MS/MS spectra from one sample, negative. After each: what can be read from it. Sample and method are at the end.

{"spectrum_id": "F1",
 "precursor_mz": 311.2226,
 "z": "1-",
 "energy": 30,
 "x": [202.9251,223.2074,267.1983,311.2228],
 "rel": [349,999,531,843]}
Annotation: Ion formula C18H31O4-; adduct and structure open. Retention time: 16.1 min.
Assigned peaks: m/z 223.2074 C15H27O-; m/z 311.2228 C18H31O4- precursor

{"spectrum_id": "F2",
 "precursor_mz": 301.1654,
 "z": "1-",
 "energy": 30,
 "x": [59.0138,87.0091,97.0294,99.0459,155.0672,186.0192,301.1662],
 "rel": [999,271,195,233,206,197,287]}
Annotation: Ion formula C15H25O6-; adduct and structure open. Retention time: 16.1 min.
Assigned peaks: m/z 59.0138 C2H3O2-; m/z 87.0091 C3H3O3-; m/z 97.0294 C5H5O2-; m/z 99.0459 C5H7O2-; m/z 301.1662 C15H25O6- precursor

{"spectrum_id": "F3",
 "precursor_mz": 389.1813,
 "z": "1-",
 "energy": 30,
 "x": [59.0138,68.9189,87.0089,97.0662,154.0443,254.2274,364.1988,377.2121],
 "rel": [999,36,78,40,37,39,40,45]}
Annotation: Ion formula C18H29O9-; adduct and structure open. Retention time: 16.1 min.
Assigned peaks: m/z 59.0138 C2H3O2-; m/z 87.0089 C3H3O3-

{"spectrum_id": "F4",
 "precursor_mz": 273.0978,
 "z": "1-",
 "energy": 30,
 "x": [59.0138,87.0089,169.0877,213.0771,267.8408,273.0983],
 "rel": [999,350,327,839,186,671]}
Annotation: Ion formula C12H17O7-; adduct and structure open. Retention time: 16.1 min.
Assigned peaks: m/z 59.0138 C2H3O2-; m/z 87.0089 C3H3O3-; m/z 169.0877 C9H13O3-; m/z 213.0771 C10H13O5-; m/z 273.0983 C12H17O7- precursor

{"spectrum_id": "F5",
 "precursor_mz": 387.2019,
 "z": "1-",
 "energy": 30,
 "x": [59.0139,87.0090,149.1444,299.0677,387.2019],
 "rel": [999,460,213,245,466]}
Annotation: Ion formula C19H31O8-; adduct and structure open. Retention time: 16.1 min.
Assigned peaks: m/z 59.0139 C2H3O2-; m/z 87.0090 C3H3O3-; m/z 387.2019 C19H31O8- precursor

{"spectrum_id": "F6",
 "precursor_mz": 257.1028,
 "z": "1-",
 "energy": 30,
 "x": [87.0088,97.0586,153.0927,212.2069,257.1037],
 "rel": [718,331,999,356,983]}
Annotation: Ion formula C12H17O6-; adduct and structure open. Retention time: 16.1 min.
Assigned peaks: m/z 87.0088 C3H3O3-; m/z 153.0927 C9H13O2-; m/z 257.1037 C12H17O6- precursor

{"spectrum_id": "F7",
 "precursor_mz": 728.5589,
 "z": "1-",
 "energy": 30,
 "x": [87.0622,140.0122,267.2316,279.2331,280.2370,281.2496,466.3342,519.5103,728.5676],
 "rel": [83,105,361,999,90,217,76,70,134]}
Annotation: Ion C41H79NO7P-, likely [M-H]- of C41H80NO7P; structure open. Class: Glycerophospholipids. Retention time: 16.1 min.
Assigned peaks: m/z 140.0122 C2H7NO4P-; m/z 279.2331 C18H31O2-; m/z 728.5676 C41H79NO7P- precursor

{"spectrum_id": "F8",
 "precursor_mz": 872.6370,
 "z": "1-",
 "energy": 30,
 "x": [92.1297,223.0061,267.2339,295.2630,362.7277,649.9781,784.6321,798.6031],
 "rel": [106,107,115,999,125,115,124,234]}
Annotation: Fragments are those of a phosphatidylcholine. Mass fits PC 19:1_19:1, C46H88NO8P, as [M+CH3COO]-. Retention time: 16.1 min.
Assigned peaks: m/z 267.2339 C17H31O2-; m/z 798.6031 C45H85NO8P-

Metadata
Sample origin: Caenorhabditis elegans
MS platform: Thermo Orbitrap ID-X Tribrid
Material: whole worms (day 1 adults)
Medium: NGM plates with OP50, 51 mM NaCl
Method: negative mode lipidomics, C18
Time: day 1 adult
Genotype: osm-8(dr170) mutant
Sample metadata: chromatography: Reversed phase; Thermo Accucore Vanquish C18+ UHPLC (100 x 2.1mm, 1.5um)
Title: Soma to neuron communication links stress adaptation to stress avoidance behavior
